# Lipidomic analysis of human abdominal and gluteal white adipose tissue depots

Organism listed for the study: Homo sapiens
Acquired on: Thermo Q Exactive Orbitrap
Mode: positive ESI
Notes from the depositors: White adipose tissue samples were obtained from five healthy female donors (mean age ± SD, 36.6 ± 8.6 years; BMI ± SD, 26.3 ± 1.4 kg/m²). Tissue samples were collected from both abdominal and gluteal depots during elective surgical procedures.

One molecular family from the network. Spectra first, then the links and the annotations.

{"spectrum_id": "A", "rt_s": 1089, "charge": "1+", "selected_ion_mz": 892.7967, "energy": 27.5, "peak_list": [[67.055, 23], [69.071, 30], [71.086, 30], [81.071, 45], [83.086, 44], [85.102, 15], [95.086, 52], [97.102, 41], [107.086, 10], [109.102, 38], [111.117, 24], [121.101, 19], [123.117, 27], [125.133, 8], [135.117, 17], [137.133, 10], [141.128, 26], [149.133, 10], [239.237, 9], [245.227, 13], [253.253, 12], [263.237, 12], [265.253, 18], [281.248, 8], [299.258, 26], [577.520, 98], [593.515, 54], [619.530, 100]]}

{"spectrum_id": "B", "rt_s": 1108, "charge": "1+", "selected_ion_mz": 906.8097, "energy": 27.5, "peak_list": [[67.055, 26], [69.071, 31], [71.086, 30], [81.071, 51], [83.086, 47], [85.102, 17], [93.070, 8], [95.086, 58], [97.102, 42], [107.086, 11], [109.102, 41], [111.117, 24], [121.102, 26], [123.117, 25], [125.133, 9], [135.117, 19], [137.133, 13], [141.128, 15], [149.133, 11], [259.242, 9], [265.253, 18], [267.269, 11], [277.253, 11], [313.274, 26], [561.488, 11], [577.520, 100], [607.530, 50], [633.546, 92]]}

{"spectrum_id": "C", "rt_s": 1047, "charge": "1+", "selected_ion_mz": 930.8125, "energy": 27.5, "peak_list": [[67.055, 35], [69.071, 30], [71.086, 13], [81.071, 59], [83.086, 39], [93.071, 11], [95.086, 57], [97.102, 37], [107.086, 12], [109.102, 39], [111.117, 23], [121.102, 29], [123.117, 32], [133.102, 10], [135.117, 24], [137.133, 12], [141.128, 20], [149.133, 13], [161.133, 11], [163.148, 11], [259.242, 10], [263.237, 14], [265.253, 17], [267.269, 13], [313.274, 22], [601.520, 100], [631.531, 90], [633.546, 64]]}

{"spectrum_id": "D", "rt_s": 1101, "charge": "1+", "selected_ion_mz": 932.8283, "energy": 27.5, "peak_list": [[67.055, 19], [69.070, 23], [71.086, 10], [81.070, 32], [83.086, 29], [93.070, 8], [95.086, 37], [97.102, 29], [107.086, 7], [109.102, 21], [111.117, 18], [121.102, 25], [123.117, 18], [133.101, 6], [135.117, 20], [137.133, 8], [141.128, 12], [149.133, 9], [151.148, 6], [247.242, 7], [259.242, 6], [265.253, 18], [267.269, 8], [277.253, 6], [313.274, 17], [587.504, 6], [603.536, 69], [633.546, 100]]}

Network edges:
B = A +CH2 (14.013)
D = B +C2H2 (26.019)
C = B +C2 (24.003)

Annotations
A: Ion formula probably C55H106NO7+.
B: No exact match. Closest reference: TG 51:1 ([M+NH4]+ 864.8015), shifted by +42.0106 (+C2H2O). (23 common, 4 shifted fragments) Ion C56H108NO7+, neutral C56H104O7. Treat the relationship as a lead only.
D: analog of B with +C2H2: C58H106O7 as [M+NH4]+ (level 3).
C: Peaks explained: 633.546 C40H73O5+, 631.531 C40H71O5+, 601.520 C39H69O4+. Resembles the [M+NH4]+ spectrum of TG 54:3 (m/z 902.8171); the precursor differs by +CO. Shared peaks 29, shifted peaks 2. Likely C58H104O7, observed as [M+NH4]+. Treat the relationship as a lead only.
